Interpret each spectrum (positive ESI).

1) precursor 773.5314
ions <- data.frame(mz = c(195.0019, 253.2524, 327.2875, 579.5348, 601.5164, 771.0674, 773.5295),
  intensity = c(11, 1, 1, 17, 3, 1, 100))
C40H79NaO10P+; most likely C40H79O10P as [M+Na]+. No structure assigned. Confidence 0.94. Elutes at 380 s.

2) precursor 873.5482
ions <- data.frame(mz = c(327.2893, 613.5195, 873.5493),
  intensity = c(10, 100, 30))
Lipid PI 37:4 (C46H81O13P, [M+H]+); chains and positions are not fixed. Confidence 1.00. Elutes at 334 s.

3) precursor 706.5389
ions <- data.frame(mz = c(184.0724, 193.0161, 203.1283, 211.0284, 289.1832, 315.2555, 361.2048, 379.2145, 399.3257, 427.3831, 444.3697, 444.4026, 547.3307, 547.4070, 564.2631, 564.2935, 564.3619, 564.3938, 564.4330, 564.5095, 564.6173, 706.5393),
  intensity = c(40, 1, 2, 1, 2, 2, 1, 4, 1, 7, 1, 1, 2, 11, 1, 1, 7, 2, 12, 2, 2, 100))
phosphatidylcholine; PC 30:0; C38H76NO8P; [M+H]+. Elutes at 354 s.

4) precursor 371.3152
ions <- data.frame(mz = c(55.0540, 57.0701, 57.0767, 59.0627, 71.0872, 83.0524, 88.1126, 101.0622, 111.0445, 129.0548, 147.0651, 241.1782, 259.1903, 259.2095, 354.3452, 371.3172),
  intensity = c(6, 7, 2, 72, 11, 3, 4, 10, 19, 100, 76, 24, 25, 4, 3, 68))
Fragment formulas: 259.1903 C14H27O4+, 241.1782 C14H25O3+, 147.0651 C6H11O4+, 129.0548 C6H9O3+. C22H43O4+; most likely C22H42O4 as [M+H]+. No structure assigned. Confidence 0.97. Elutes at 204 s.
Chance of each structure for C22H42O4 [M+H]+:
- Di(2-ethylhexyl) adipate, CCCCC(CC)COC(=O)CCCCC(=O)OCC(CC)CCCC 0.30
- Dioctyl adipate, CCCCCCCCOC(=O)CCCCC(=O)OCCCCCCCC 0.12
- bis(6-methylheptyl) hexanedioate, CC(C)CCCCCOC(=O)CCCCC(=O)OCCCCCC(C)C 0.04
- none of these 0.54

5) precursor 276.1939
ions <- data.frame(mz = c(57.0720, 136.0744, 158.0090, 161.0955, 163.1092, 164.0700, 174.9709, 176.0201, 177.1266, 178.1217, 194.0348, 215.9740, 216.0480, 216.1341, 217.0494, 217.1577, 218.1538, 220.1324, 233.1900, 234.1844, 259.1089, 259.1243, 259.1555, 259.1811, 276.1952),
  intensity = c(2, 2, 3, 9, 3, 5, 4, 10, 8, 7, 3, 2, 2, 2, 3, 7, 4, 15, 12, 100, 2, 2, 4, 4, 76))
Ion formula C17H26NO2+; adduct and structure open. Confidence 0.99. Elutes at 603 s.

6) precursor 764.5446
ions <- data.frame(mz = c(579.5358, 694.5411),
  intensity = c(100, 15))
Ion formula C40H79NO10P+; adduct and structure open. Confidence 0.98. Elutes at 583 s.

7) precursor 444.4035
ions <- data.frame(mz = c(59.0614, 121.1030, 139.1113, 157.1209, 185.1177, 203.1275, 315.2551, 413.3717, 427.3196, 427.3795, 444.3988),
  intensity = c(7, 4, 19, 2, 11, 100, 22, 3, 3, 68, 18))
C26H54NO4+; most likely C26H50O4 as [M+NH4]+. No structure assigned. Confidence 1.00. Elutes at 352 s.
Chance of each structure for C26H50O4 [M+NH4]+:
- Dioctyl sebacate, CCCCCCCCOC(=O)CCCCCCCCC(=O)OCCCCCCCC 0.30
- bis(6-methylheptyl) decanedioate, CC(C)CCCCCOC(=O)CCCCCCCCC(=O)OCCCCCC(C)C 0.08
- bis (2ethylhexyl) sebacate, CCCCC(CC)COC(=O)CCCCCCCCC(=O)OCC(CC)CCCC 0.07
- bis(2-propylpentyl) decanedioate, CCCC(CCC)COC(=O)CCCCCCCCC(=O)OCC(CCC)CCC 0.03
- none of these 0.52

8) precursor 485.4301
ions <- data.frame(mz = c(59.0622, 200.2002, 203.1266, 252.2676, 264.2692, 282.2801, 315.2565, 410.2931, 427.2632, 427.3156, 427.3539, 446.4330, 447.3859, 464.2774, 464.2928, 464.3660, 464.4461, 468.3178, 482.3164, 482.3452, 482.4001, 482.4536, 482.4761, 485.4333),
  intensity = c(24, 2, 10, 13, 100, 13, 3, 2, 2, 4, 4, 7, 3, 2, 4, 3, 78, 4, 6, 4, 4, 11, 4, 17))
Ion formula C28H57N2O4+; adduct and structure open. This ion alone may not settle the call. Confidence 0.91. Elutes at 327 s.

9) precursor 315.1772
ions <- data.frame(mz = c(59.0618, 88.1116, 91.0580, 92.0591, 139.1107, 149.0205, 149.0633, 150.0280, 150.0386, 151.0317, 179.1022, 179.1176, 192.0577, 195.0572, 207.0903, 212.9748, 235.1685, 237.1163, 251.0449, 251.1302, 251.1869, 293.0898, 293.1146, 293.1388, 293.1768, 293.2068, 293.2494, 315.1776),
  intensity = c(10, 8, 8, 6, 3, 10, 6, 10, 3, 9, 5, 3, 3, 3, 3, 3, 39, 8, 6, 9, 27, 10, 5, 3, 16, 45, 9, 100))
No annotation. Elutes at 132 s.

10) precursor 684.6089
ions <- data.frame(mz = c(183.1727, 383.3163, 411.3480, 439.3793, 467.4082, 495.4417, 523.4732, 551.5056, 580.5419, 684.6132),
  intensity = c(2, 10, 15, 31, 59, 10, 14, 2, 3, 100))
C41H82NO6+; most likely C41H78O6 as [M+NH4]+. No structure assigned. Confidence 1.00. Elutes at 546 s.

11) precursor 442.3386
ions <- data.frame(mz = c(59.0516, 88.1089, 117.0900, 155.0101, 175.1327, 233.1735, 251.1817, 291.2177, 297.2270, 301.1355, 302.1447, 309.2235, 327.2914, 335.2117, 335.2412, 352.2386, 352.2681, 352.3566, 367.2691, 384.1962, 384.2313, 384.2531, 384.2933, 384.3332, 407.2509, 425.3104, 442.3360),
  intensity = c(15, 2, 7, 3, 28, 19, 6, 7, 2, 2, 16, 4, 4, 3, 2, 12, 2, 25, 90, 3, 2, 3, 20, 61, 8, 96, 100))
C21H48NO8+; most likely C21H44O8 as [M+NH4]+. No structure assigned. Class: Organooxygen compounds. Confidence 0.92. Elutes at 449 s.
Chance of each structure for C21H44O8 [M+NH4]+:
- PPG (7), CC(O)COC(C)COC(C)COC(C)COC(C)COC(C)COC(C)CO 0.13
- none of these 0.87

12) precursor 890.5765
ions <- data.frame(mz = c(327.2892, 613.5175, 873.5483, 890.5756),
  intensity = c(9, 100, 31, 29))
C46H85NO13P+; most likely C46H81O13P as [M+NH4]+. No structure assigned. Class: Glycerophospholipids. Confidence 0.99. Elutes at 333 s.

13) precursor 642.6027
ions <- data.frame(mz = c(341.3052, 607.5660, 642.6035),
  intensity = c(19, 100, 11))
Tentative composition C39H80NO5+. Elutes at 529 s.

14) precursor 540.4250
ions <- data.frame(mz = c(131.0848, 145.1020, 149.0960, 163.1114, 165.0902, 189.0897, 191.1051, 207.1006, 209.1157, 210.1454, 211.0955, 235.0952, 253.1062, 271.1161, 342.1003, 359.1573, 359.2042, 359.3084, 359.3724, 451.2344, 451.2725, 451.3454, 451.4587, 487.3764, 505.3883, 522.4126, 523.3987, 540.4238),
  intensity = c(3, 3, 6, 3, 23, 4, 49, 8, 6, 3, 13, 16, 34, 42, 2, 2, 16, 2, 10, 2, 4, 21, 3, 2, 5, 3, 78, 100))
Tentative composition C31H58NO6+. Confidence 0.69. Elutes at 219 s.

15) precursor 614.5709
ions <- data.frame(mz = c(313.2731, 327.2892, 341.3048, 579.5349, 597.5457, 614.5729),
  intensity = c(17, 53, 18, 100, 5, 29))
Peaks explained: 579.5349 C37H71O4+, 341.3048 C21H41O3+, 327.2892 C20H39O3+. Level 3: DG 17:0_17:0 | C37H72O5 | [M+NH4]+. Elutes at 500 s.

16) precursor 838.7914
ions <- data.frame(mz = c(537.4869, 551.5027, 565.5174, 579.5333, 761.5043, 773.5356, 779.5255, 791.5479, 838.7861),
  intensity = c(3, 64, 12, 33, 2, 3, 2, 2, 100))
Fragment formulas: 579.5333 C37H71O4+, 551.5027 C35H67O4+. C52H104NO6+; most likely C52H100O6 as [M+NH4]+. No structure assigned. Confidence 1.00. Elutes at 639 s.

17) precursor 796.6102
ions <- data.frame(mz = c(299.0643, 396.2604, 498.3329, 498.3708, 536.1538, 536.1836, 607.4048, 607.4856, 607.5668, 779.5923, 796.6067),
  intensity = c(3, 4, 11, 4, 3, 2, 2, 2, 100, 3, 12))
Fragments are those of a phosphatidylglycerol (or its isomer BMP). Mass fits PG 36:0, C42H83O10P, as [M+NH4]+. Sum composition; the individual chains are not resolved. Elutes at 416 s.

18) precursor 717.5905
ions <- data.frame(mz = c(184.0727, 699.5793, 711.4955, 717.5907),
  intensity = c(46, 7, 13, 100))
Fragments: 699.5793 C40H80N2O5P+, 184.0727 C5H15NO4P+. Lipid SM 35:1;O2 (C40H81N2O6P, [M+H]+); chains and positions are not fixed. Confidence 0.98. Elutes at 342 s.

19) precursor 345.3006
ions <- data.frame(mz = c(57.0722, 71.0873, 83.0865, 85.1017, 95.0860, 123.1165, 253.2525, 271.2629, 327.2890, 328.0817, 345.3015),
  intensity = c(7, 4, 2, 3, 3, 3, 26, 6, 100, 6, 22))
Ion formula C20H41O4+; adduct and structure open. Class: Glycerolipids. Confidence 1.00. Elutes at 186 s.

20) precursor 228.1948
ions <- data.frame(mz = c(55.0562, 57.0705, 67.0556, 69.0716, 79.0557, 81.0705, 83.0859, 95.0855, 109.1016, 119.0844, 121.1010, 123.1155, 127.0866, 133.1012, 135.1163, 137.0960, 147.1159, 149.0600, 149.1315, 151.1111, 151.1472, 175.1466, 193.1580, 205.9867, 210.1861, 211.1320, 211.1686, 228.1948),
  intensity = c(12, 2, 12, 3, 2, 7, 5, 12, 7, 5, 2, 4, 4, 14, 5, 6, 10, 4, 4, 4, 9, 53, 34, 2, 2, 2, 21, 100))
Main product ions: 193.1580 C13H21O+, 175.1466 C13H19+. Ion formula C13H26NO2+; adduct and structure open. Confidence 1.00. Elutes at 179 s.

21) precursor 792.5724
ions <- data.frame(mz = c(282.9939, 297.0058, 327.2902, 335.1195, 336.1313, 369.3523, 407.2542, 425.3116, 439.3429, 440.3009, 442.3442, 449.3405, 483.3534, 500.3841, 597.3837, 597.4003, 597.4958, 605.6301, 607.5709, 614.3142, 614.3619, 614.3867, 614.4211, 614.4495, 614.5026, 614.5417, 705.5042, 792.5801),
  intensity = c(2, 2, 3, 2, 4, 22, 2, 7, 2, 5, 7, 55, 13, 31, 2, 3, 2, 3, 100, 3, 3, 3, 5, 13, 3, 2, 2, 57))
phosphatidylserine; PS 36:0; C42H82NO10P; [M+H]+. Only the total of carbons and double bonds is known. Elutes at 413 s.

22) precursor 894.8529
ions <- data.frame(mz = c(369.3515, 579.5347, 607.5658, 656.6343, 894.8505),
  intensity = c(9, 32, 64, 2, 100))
C56H112NO6+; most likely C56H108O6 as [M+NH4]+. No structure assigned. Class: Glycerolipids. Confidence 1.00. Elutes at 665 s.

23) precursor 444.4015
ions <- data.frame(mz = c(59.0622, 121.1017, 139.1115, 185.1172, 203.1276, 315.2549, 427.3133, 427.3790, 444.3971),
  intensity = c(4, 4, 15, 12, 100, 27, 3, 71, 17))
C26H54NO4+; most likely C26H50O4 as [M+NH4]+. No structure assigned. Confidence 1.00. Elutes at 324 s.
Chance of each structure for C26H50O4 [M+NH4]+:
- Dioctyl sebacate, CCCCCCCCOC(=O)CCCCCCCCC(=O)OCCCCCCCC 0.30
- bis(6-methylheptyl) decanedioate, CC(C)CCCCCOC(=O)CCCCCCCCC(=O)OCCCCCC(C)C 0.08
- bis (2ethylhexyl) sebacate, CCCCC(CC)COC(=O)CCCCCCCCC(=O)OCC(CC)CCCC 0.07
- bis(2-propylpentyl) decanedioate, CCCC(CCC)COC(=O)CCCCCCCCC(=O)OCC(CCC)CCC 0.03
- none of these 0.52

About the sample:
Source: Mus musculus
Method: QTOF positive mode
Run type: standard
Material: lipid standards
Title: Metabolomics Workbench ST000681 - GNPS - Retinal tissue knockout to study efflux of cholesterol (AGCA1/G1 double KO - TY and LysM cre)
